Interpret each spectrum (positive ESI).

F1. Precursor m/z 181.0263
54.9647 (2)
55.0550 (10) C4H7+
57.9070 (2)
71.0498 (8) C4H7O+
83.0499 (24) C5H7O+ (H3PO4 lost)
98.9850 (11) H4O4P+ (C5H6O lost)
115.9705 (2)
138.9867 (2)
151.0154 (5) C4H8O4P+ (CH2O lost)
181.0264 (100) C5H10O5P+ precursor
Which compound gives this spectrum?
Ion formula C5H10O5P+; adduct and structure open. Elutes at 81 s.
Structure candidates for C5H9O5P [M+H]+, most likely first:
- O=P12OCC(CO)(CO1)CO2 0.31
- O=P1(O)OCC2(COC2)CO1 (in silico) 0.06
- other 0.63

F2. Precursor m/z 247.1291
55.0551 (3)
72.0815 (100) C4H10N+
84.0451 (48) C4H6NO+
118.0867 (51) C5H12NO2+
130.0502 (16) C5H8NO3+
156.1023 (6) C8H14NO2+ (C2H5NO3 lost)
184.0972 (25) C9H14NO3+ (CH5NO2 lost)
230.1028 (11) C10H16NO5+ (NH3 lost)
247.1294 (5) C10H19N2O5+ precursor
Annotation?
Ion formula C10H19N2O5+; adduct and structure open. Likely class: Carboxylic acids and derivatives. Elutes at 82 s.

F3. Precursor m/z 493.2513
55.0551 (3)
72.0815 (89) C4H10N+
84.0451 (31) C4H6NO+
118.0867 (100) C5H12NO2+
130.0501 (16) C5H8NO3+
156.1025 (3)
184.0973 (26) C9H14NO3+
224.7791 (3)
229.1192 (3)
230.1028 (23) C10H16NO5+
247.1293 (79) C10H19N2O5+
What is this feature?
Ion formula C20H37N4O10+; adduct and structure open. Likely class: Carboxylic acids and derivatives. Elutes at 82 s.

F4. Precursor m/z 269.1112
140.0684 (58) C5H11NNaO2+
152.0321 (100) C5H7NNaO3+
153.0157 (6) C5H6NaO4+
170.0426 (26) C5H9NNaO4+ (C5H9NO lost)
224.0897 (19) C9H15NNaO4+ (CH3NO lost)
233.0896 (12)
251.0731 (2)
251.1012 (32) C10H16N2NaO4+ (H2O lost)
252.0866 (4)
269.1113 (47) C10H18N2NaO5+ precursor
Annotation?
C10H18N2NaO5+; most likely C10H18N2O5 as [M+Na]+. No structure assigned. Likely class: Carboxylic acids and derivatives. Elutes at 83 s.
Structure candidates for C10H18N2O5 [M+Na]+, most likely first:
- gamma-glutamylvaline, CC(C)C(NC(=O)CCC(N)C(=O)O)C(=O)O 0.09
- CC(C)C(N)C(=O)OC(=O)CCC(N)C(=O)O 0.07
- other 0.84

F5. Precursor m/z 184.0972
55.0551 (20) C4H7+
59.0500 (3)
68.0503 (5) C4H6N+
72.0816 (70) C4H10N+
73.0655 (3)
84.0451 (28) C4H6NO+
85.0291 (17) C4H5O2+ (C5H9NO lost)
93.0706 (2)
94.0658 (5) C6H8N+ (C3H6O3 lost)
95.0861 (2)
96.0450 (4)
110.0970 (31) C7H12N+ (C2H2O3 lost)
130.0503 (7) C5H8NO3+ (C4H6 lost)
138.0917 (60) C8H12NO+ (CH2O2 lost)
156.1023 (100) C8H14NO2+ (CO lost)
184.0973 (43) C9H14NO3+ precursor
Which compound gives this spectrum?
Ion formula C9H14NO3+; adduct and structure open. Likely class: Carboxylic acids and derivatives. Possibly formed in the source. Elutes at 83 s.

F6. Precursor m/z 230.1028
55.0551 (8) C4H7+
59.0499 (4)
72.0816 (14) C4H10N+
73.0656 (2)
83.0499 (2)
84.0451 (3)
85.0291 (3)
101.0603 (4)
130.0502 (6) C5H8NO3+
184.0972 (100) C9H14NO3+ (CH2O2 lost)
230.1027 (22) C10H16NO5+ precursor
Annotation?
Ion formula C10H16NO5+; adduct and structure open. Likely class: Carboxylic acids and derivatives. Possibly an in-source product of F3. Elutes at 83 s.

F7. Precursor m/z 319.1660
123.0916 (3) C7H11N2+
124.1000 (31)
125.1078 (21) C7H13N2+
138.1155 (4)
273.1601 (23) C16H21N2O2+ (CH2O2 lost)
303.3467 (3)
314.9856 (2)
319.1659 (100) C17H23N2O4+ precursor
Annotation?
Ion formula probably C17H23N2O4+. Elutes at 83 s.

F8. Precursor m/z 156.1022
55.0549 (17) C4H7+
68.0502 (13) C4H6N+ (C4H8O2 lost)
72.0815 (100) C4H10N+ (C4H4O2 lost)
82.0658 (6) C5H8N+ (C3H6O2 lost)
84.0450 (10) C4H6NO+ (C4H8O lost)
85.0291 (42) C4H5O2+ (C4H9N lost)
93.0706 (6) C7H9+ (CH5NO2 lost)
94.0656 (8) C6H8N+ (C2H6O2 lost)
95.0859 (5) C7H11+ (CH3NO2 lost)
96.0450 (7) C5H6NO+ (C3H8O lost)
96.0812 (9) C6H10N+ (C2H4O2 lost)
100.1124 (6) C6H14N+ (C2O2 lost)
110.0969 (57) C7H12N+ (CH2O2 lost)
111.0305 (5)
124.0761 (18) C7H10NO+ (CH4O lost)
138.0917 (51) C8H12NO+ (H2O lost)
150.9692 (7)
156.1022 (93) C8H14NO2+ precursor
Annotation?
Ion formula C8H14NO2+; adduct and structure open. Possibly an in-source product of F5. Elutes at 86 s.

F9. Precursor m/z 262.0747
56.0503 (54) C3H6N+
61.0115 (42) C2H5S+
85.0291 (21) C4H5O2+
87.0269 (8) C4H7S+
104.0534 (100) C4H10NS+
130.0504 (6) C5H8NO3+
131.0342 (5) C5H7O4+
133.0322 (33) C5H9O2S+
142.0500 (3)
168.0659 (23) C8H10NO3+ (C2H6O2S lost)
214.0721 (2)
216.0694 (20) C9H14NO3S+ (CH2O2 lost)
262.0736 (12) C10H16NO5S+ precursor
Which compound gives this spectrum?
Ion formula C10H16NO5S+; adduct and structure open. Likely class: Carboxylic acids and derivatives. Elutes at 88 s.
Structure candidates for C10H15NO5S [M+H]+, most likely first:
- CSCCC(NC(=O)C1CCC(=O)O1)C(=O)O (in silico) 0.05
- CSCCC(NC(=O)C1=COCCO1)C(=O)O 0.05
- CSCCC(NC(=O)CCC(=O)C=O)C(=O)O (in silico) 0.04
- other 0.86

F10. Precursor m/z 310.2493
58.0659 (5) C3H8N+
82.0658 (18) C5H8N+
84.0815 (100) C5H10N+
96.0809 (4) C6H10N+
100.0759 (13) C5H10NO+
139.1232 (29) C8H15N2+
180.0520 (3)
199.1806 (7) C11H23N2O+
211.1801 (6)
225.1951 (9)
249.1968 (5) C15H25N2O+ (C2H7NO lost)
253.1914 (39) C14H25N2O2+ (C3H7N lost)
292.2381 (13)
303.3143 (7)
310.2475 (8) C17H32N3O2+ precursor
Identity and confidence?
C17H32N3O2+; most likely C17H31N3O2 as [M+H]+. No structure assigned. Elutes at 90 s.

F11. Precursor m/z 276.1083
81.0342 (2)
84.0450 (8) C4H6NO+
96.0450 (8) C5H6NO+
97.0292 (3)
98.0607 (9) C5H8NO+
99.0446 (2)
109.0290 (5) C6H5O2+
126.0553 (25) C6H8NO2+
127.0394 (3)
138.0552 (100) C7H8NO2+
144.0658 (24) C6H10NO3+
168.0658 (11) C8H10NO3+
186.0763 (6) C8H12NO4+ (C3H6O3 lost)
220.1800 (4)
Which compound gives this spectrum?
Ion formula C11H18NO7+; adduct and structure open. Likely class: Organooxygen compounds. Elutes at 95 s.

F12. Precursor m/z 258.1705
58.0659 (100) C3H8N+
81.0705 (9) C6H9+
84.0447 (5) C4H6NO+
84.0811 (6) C5H10N+
105.9100 (5)
123.1170 (24) C9H15+
224.7767 (10)
246.9302 (5)
258.1708 (47) C13H24NO4+ precursor
What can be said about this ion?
C13H24NO4+; most likely C13H23NO4 as [M+H]+. No structure assigned. Elutes at 97 s.
Structure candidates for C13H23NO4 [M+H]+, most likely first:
- 4-oxo-4-(2,2,6,6-tetramethylpiperidin-4-yl)oxybutanoic acid, CC1(C)CC(OC(=O)CCC(=O)O)CC(C)(C)N1 0.39
- COC(=O)CC(=O)OC1CC(C)(C)NC(C)(C)C1 0.07
- other 0.54

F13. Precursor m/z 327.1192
68.0501 (8) C4H6N+
84.0451 (9) C4H6NO+
85.0292 (13) C4H5O2+
102.0552 (4) C4H8NO2+
106.0656 (37) C7H8N+
130.0501 (13) C5H8NO3+
134.0603 (100) C8H8NO+
148.0602 (6) C5H10NO4+
152.0708 (51) C8H10NO2+
190.0865 (3)
200.0698 (6)
217.0980 (17) C12H13N2O2+
218.0811 (8) C12H12NO3+
245.0925 (13) C13H13N2O3+ (CH6O4 lost)
263.1028 (35) C13H15N2O4+ (CH2O2 + H2O lost)
291.0971 (9)
309.1073 (10)
327.1190 (8) C14H19N2O7+ precursor
What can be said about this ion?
C14H19N2O7+; most likely C14H18N2O7 as [M+H]+. No structure assigned. Likely class: Carboxylic acids and derivatives. Elutes at 100 s.

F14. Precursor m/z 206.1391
58.0657 (16) C3H8N+
69.0706 (8) C5H9+
74.0241 (14) C2H4NO2+
76.0764 (100) C3H10NO+
88.0216 (8)
102.0553 (17) C4H8NO2+ (*C(=O)NCCCO)
103.0752 (7) C5H11O2+ (*C(O)C(C)(C)CO)
116.0527 (15)
122.9566 (6)
146.9608 (5)
170.1169 (11)
188.1278 (24)
206.1387 (28) C9H20NO4+ precursor
Identity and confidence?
[M+H]+ of Dexpanthenol (C9H19NO4); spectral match. OC(C(=O)NCCCO)C(C)(C)CO. Belongs to Lipids and lipid-like molecules > Fatty Acyls. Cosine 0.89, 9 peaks. Elutes at 102 s.

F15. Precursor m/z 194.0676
122.0352 (3) C5H4N3O+ (C2H4N2O lost)
124.0509 (1) C5H6N3O+ (C2H2N2O lost)
149.0461 (2) C6H5N4O+ (CH3NO lost)
151.0491 (1)
166.0726 (4) C6H8N5O+ (CO lost)
167.0566 (18) C6H7N4O2+ (HCN lost)
176.0567 (1)
177.0410 (8) C7H5N4O2+ (NH3 lost)
179.0440 (1)
194.0675 (100) C7H8N5O2+ precursor
Identity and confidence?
C7H8N5O2+; most likely C7H7N5O2 as [M+H]+. No structure assigned. Likely class: Pteridines and derivatives. Elutes at 103 s.
Structure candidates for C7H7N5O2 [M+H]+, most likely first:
- 6-(hydroxymethyl)-2-imino-1H-pteridin-4-ol, N=c1nc(O)c2nc(CO)cnc2[nH]1 0.43
- 2-amino-3-methyl-5H-pteridine-4,6-dione, Cn1c(N)nc2ncc(=O)[nH]c2c1=O 0.08
- 2-amino-7-methyl-3,5-dihydropteridine-4,6-dione, Cc1nc2[nH]c(=N)nc(O)c2[nH]c1=O 0.05
- 2-amino-3-methyl-8H-pteridine-4,7-dione, Cn1c(N)nc2[nH]c(=O)cnc2c1=O 0.03
- other 0.41

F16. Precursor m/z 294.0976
84.0447 (6) C4H6NO+
85.0287 (6)
91.0542 (2)
95.0495 (7)
107.0496 (3)
119.0495 (51) C8H7O+
121.0656 (4)
123.0444 (100) C7H7O2+
130.0502 (71) C5H8NO3+
136.0760 (20)
137.0598 (5)
137.0786 (4)
147.0443 (56) C9H7O2+
165.0549 (96) C9H9O3+
202.0865 (27) C12H12NO2+ (C2H4O4 lost)
248.0633 (4)
248.0921 (98) C13H14NO4+ (CH2O2 lost)
294.0973 (45) C14H16NO6+ precursor
What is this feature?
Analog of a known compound (O=C(O)C1CCCN1C(Cc1ccc(O)cc1)C(=O)O); mass difference +13.9793, +O -H2. Ion C14H16NO6+, neutral C14H15NO6. Reads as CH2 oxidized to a carbonyl. The scaffold is a hypothesis. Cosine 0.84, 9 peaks. Elutes at 103 s.

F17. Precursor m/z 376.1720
55.0550 (3)
72.0815 (100) C4H10N+
84.0451 (36) C4H6NO+
102.0552 (6) C4H8NO2+
118.0867 (86) C5H12NO2+
130.0501 (22) C5H8NO3+
156.1022 (10) C8H14NO2+
168.0658 (5) C8H10NO3+
184.0972 (38) C9H14NO3+
195.0766 (3)
196.0608 (2)
218.0207 (8)
229.1188 (3)
230.1025 (19) C10H16NO5+
241.0816 (5)
247.1293 (26) C10H19N2O5+
267.1337 (2)
313.1395 (3)
Annotation?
C15H26N3O8+; most likely C15H25N3O8 as [M+H]+. No structure assigned. Likely class: Carboxylic acids and derivatives. Elutes at 107 s.
Structure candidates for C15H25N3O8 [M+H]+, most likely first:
- CC(C)C(NC(=O)CCC(NC(=O)CCC(N)C(=O)O)C(=O)O)C(=O)O (in silico) 0.19
- other 0.81

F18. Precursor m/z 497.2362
70.0659 (86) C4H8N+
84.0452 (10) C4H6NO+
108.8510 (4)
129.0664 (14) C5H9N2O2+
141.1028 (5) C7H13N2O+
169.0981 (6) C8H13N2O2+
187.1080 (100) C8H15N2O3+
219.9051 (18)
240.0991 (18) C10H14N3O4+
322.9654 (4)
Annotation?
C21H33N6O8+; most likely C21H32N6O8 as [M+H]+. No structure assigned. Likely class: Polypeptides. Elutes at 107 s.
Structure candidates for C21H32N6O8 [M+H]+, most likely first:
- CC(NC(=O)C1CCCN1C(=O)C(C)NC(=O)C(CCC(N)=O)NC(=O)C1CCC(=O)N1)C(=O)O (in silico) 0.22
- other 0.78

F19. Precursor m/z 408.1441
56.0502 (21) C3H6N+
61.0115 (5) C2H5S+
84.0450 (40) C4H6NO+
102.0554 (13) C4H8NO2+
104.0534 (74) C4H10NS+
130.0502 (25) C5H8NO3+
133.0322 (58) C5H9O2S+
150.0584 (100) C5H12NO2S+
168.0654 (27) C8H10NO3+
170.0638 (5) C8H12NOS+
195.0766 (5) C9H11N2O3+
216.0690 (18)
217.8704 (7)
217.8958 (27)
241.0814 (5)
262.0744 (7)
279.1005 (13)
303.3352 (7)
What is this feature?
C15H26N3O8S+; most likely C15H25N3O8S as [M+H]+. No structure assigned. Likely class: Carboxylic acids and derivatives. Elutes at 107 s.
Structure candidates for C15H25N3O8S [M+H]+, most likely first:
- gamma-Glutamyl-gamma-glutamyl-methionine, CSCCC(NC(=O)CCC(NC(=O)CCC(N)C(=O)O)C(=O)O)C(=O)O 0.23
- CSCCC(NC(=O)CCC(N)C(=O)NC(CCC(=O)O)C(=O)O)C(=O)O (in silico) 0.03
- other 0.74

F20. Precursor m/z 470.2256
70.0659 (100) C4H8N+
74.0608 (23) C3H8NO+
110.0606 (2)
127.0868 (2)
155.0816 (3)
181.0981 (2)
183.0774 (3)
187.1081 (87) C8H15N2O3+
199.1079 (2)
217.1195 (7) C9H17N2O4+
218.0582 (9)
288.1566 (3)
335.1710 (3)
452.2139 (2)
Annotation?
Ion formula C20H32N5O8+; adduct and structure open. Likely class: Polypeptides. Elutes at 110 s.

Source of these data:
Sample origin: Synechococcus elongatus
MS platform: Q Exactive HF
Treatment: CutA protein flow injection
Extract: 80% methanol
Genotype: wild type
Dataset: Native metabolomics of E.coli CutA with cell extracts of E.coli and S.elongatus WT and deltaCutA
Tags: CutA, native metabolomics
